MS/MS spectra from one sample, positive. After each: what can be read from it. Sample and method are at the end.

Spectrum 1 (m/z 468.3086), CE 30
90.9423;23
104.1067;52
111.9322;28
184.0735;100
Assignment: Composition C22H47NO7P+; not identified further. Class: Glycerophospholipids. Eluted at 2.2 min.
Peak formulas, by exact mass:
  104.1067 C5H14NO+
  184.0735 C5H15NO4P+

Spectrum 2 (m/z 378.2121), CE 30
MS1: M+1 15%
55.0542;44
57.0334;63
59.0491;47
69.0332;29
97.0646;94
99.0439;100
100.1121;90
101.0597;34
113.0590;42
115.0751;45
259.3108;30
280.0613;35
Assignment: Best ion formula, uncertain: C17H32NO8+. Eluted at 2.2 min.
Peak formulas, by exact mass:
  55.0542 C4H7+
  57.0334 C3H5O+
  59.0491 C3H7O+
  69.0332 C4H5O+
  97.0646 C6H9O+
  99.0439 C5H7O2+
  100.1121 C6H14N+
  101.0597 C5H9O2+
  113.0590 C6H9O2+
  115.0751 C6H11O2+

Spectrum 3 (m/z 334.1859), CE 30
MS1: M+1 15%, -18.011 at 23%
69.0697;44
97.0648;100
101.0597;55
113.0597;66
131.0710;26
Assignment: Composition C15H28NO7+; not identified further. Eluted at 2.2 min.
Peak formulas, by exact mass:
  69.0697 C5H9+
  97.0648 C6H9O+
  101.0597 C5H9O2+
  113.0597 C6H9O2+
  131.0710 C6H11O3+

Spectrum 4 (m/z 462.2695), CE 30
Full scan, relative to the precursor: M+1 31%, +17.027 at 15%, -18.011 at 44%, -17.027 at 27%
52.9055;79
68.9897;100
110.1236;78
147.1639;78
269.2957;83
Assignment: No confident match or formula. Eluted at 2.2 min.

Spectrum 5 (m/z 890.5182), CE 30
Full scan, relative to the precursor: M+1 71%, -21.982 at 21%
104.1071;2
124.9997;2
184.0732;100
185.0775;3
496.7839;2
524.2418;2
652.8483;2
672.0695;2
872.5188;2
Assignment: Unknown. Eluted at 2.2 min.

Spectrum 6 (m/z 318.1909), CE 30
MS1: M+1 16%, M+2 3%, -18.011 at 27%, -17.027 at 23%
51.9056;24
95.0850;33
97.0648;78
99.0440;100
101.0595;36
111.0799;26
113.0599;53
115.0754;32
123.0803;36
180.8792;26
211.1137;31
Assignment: Best ion formula, uncertain: C15H28NO6+. Eluted at 2.2 min.
Peak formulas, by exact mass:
  95.0850 C7H11+
  97.0648 C6H9O+
  99.0440 C5H7O2+
  101.0595 C5H9O2+
  111.0799 C7H11O+
  113.0599 C6H9O2+
  115.0754 C6H11O2+
  123.0803 C8H11O+

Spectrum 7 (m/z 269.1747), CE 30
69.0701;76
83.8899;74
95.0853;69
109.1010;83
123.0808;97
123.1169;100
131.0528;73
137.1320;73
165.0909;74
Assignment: Composition C15H25O4+; not identified further. Eluted at 2.2 min.
Peak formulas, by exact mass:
  69.0701 C5H9+
  95.0853 C7H11+
  109.1010 C8H13+
  123.0808 C8H11O+
  123.1169 C9H15+
  137.1320 C10H17+
  165.0909 C10H13O2+
Structure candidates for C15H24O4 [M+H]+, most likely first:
  bis(3-methylbut-3-enyl) pentanedioate, C=C(C)CCOC(=O)CCCC(=O)OCCC(=C)C, p=10%
  not listed, p=90%

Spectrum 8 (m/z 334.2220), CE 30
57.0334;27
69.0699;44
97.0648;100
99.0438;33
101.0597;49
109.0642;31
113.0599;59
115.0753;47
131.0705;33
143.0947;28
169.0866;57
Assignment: Composition C16H32NO6+; not identified further. Eluted at 2.2 min.
Peak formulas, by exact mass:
  57.0334 C3H5O+
  69.0699 C5H9+
  97.0648 C6H9O+
  99.0438 C5H7O2+
  101.0597 C5H9O2+
  109.0642 C7H9O+
  113.0599 C6H9O2+
  115.0753 C6H11O2+
  131.0705 C6H11O3+
  169.0866 C9H13O3+

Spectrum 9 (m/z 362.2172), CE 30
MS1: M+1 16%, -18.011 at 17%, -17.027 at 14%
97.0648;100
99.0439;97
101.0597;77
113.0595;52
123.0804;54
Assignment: Composition C17H32NO7+; not identified further. Eluted at 2.3 min.
Peak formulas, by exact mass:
  97.0648 C6H9O+
  99.0439 C5H7O2+
  101.0597 C5H9O2+
  113.0595 C6H9O2+
  123.0804 C8H11O+

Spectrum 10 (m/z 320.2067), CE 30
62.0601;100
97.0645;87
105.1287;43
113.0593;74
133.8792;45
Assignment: Composition C15H30NO6+; not identified further. Eluted at 2.3 min.
Peak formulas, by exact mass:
  62.0601 C2H8NO+
  97.0645 C6H9O+
  113.0593 C6H9O2+

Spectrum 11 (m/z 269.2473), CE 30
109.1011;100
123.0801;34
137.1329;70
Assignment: Composition C17H33O2+; not identified further. Eluted at 2.3 min.
Peak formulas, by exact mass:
  109.1011 C8H13+
  123.0801 C8H11O+
  137.1329 C10H17+
Structure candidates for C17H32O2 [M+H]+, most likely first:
  CC1CC(C(C)(C)C2CCC(O)C(C)C2)CCC1O, p=9%
  2,4-Heptadecanedione, CCCCCCCCCCCCCC(=O)CC(C)=O, p=3%
  not listed, p=88%

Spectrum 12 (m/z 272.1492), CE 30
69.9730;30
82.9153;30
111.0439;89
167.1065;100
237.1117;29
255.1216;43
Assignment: C13H22NO5+; most likely C13H18O5 as [M+NH4]+. No structure assigned. Eluted at 2.3 min.
Peak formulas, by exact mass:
  111.0439 C6H7O2+
  167.1065 C10H15O2+
  237.1117 C13H17O4+ (H2O + NH3 lost)
  255.1216 C13H19O5+ (NH3 lost)

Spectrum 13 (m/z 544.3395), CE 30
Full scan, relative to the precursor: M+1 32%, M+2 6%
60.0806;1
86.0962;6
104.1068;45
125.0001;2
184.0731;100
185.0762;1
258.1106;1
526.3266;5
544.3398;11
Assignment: Level 3: LPC 20:4 | C28H50NO7P | [M+H]+. Eluted at 2.3 min.
Peak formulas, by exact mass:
  86.0962 C5H12N+
  104.1068 C5H14NO+
  184.0731 C5H15NO4P+
  544.3398 C28H51NO7P+ precursor

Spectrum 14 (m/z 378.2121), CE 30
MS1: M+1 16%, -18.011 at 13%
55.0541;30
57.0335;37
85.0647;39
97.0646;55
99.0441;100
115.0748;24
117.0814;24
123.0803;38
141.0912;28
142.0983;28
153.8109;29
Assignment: C17H32NO8+; most likely C17H28O8 as [M+NH4]+. No structure assigned. Eluted at 2.3 min.
Peak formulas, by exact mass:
  55.0541 C4H7+
  57.0335 C3H5O+
  85.0647 C5H9O+
  97.0646 C6H9O+
  99.0441 C5H7O2+
  115.0748 C6H11O2+
  123.0803 C8H11O+
  141.0912 C8H13O2+
Structure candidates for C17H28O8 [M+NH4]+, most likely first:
  C(OCC(COCC1CO1)(COCC1CO1)COCC1CO1)C1CO1, p=27%
  CCC(=O)OCC(COC(=O)CC)(COC(=O)CC)COC(=O)CC, p=5%
  not listed, p=68%

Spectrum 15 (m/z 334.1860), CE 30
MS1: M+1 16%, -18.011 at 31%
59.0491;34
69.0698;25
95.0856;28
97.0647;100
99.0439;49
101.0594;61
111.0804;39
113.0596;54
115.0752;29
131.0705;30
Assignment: Composition C15H28NO7+; not identified further. Eluted at 2.3 min.
Peak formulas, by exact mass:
  59.0491 C3H7O+
  69.0698 C5H9+
  95.0856 C7H11+
  97.0647 C6H9O+
  99.0439 C5H7O2+
  101.0594 C5H9O2+
  111.0804 C7H11O+
  113.0596 C6H9O2+
  115.0752 C6H11O2+
  131.0705 C6H11O3+

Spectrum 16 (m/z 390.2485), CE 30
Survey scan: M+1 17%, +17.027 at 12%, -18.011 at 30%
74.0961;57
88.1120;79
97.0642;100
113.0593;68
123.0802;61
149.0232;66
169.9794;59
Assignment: Best ion formula, uncertain: C19H36NO7+. Eluted at 2.3 min.
Peak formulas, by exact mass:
  74.0961 C4H12N+
  88.1120 C5H14N+
  97.0642 C6H9O+
  113.0593 C6H9O2+
  123.0802 C8H11O+
  149.0232 C8H5O3+

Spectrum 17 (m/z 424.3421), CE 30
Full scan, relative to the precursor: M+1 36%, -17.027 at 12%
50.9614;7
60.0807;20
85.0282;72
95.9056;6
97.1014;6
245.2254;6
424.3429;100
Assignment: Composition C25H46NO4+; not identified further. Class: Fatty Acyls. Eluted at 2.3 min.
Peak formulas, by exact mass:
  60.0807 C3H10N+
  85.0282 C4H5O2+
  97.1014 C7H13+
  245.2254 C18H29+
  424.3429 C25H46NO4+ precursor

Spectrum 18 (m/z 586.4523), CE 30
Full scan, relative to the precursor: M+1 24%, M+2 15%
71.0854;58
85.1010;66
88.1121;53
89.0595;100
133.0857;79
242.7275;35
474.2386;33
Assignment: Composition C29H64NO10+; not identified further. Class: Organooxygen compounds. Eluted at 2.3 min.
Peak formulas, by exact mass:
  71.0854 C5H11+
  85.1010 C6H13+
  89.0595 C4H9O2+
  133.0857 C6H13O3+

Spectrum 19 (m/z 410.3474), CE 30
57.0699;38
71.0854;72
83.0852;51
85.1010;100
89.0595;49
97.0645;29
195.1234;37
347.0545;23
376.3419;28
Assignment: C21H48NO6+; most likely C21H44O6 as [M+NH4]+. No structure assigned. Class: Organooxygen compounds. Eluted at 2.3 min.
Peak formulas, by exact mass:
  57.0699 C4H9+
  71.0854 C5H11+
  83.0852 C6H11+
  85.1010 C6H13+
  97.0645 C6H9O+
Structure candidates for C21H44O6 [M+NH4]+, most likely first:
  CCCCCCCCCCOCC(C)OCCOCCOCCOCCO (in silico), p=9%
  CCCCCCCCCCOCCCOCCOCCOCCOCCO (in silico), p=5%
  not listed, p=86%

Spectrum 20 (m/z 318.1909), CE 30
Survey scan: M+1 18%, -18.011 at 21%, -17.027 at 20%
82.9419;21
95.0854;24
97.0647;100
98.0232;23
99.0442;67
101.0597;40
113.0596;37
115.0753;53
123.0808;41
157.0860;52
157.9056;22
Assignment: Best ion formula, uncertain: C15H28NO6+. Eluted at 2.3 min.
Peak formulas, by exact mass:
  95.0854 C7H11+
  97.0647 C6H9O+
  99.0442 C5H7O2+
  101.0597 C5H9O2+
  113.0596 C6H9O2+
  115.0753 C6H11O2+
  123.0808 C8H11O+
  157.0860 C8H13O3+

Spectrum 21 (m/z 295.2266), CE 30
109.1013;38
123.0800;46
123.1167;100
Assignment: Composition C18H31O3+; not identified further. Eluted at 2.3 min.
Peak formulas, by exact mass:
  109.1013 C8H13+
  123.0800 C8H11O+
  123.1167 C9H15+

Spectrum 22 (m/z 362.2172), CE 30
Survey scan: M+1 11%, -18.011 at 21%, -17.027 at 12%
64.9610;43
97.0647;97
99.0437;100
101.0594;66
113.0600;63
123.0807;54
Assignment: Composition C17H32NO7+; not identified further. Eluted at 2.4 min.
Peak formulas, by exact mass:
  97.0647 C6H9O+
  99.0437 C5H7O2+
  101.0594 C5H9O2+
  113.0600 C6H9O2+
  123.0807 C8H11O+

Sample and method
MS platform: Thermo Orbitrap ID-X Tribrid
Run type: pooled QC
Method: positive mode lipidomics, C18
Sample: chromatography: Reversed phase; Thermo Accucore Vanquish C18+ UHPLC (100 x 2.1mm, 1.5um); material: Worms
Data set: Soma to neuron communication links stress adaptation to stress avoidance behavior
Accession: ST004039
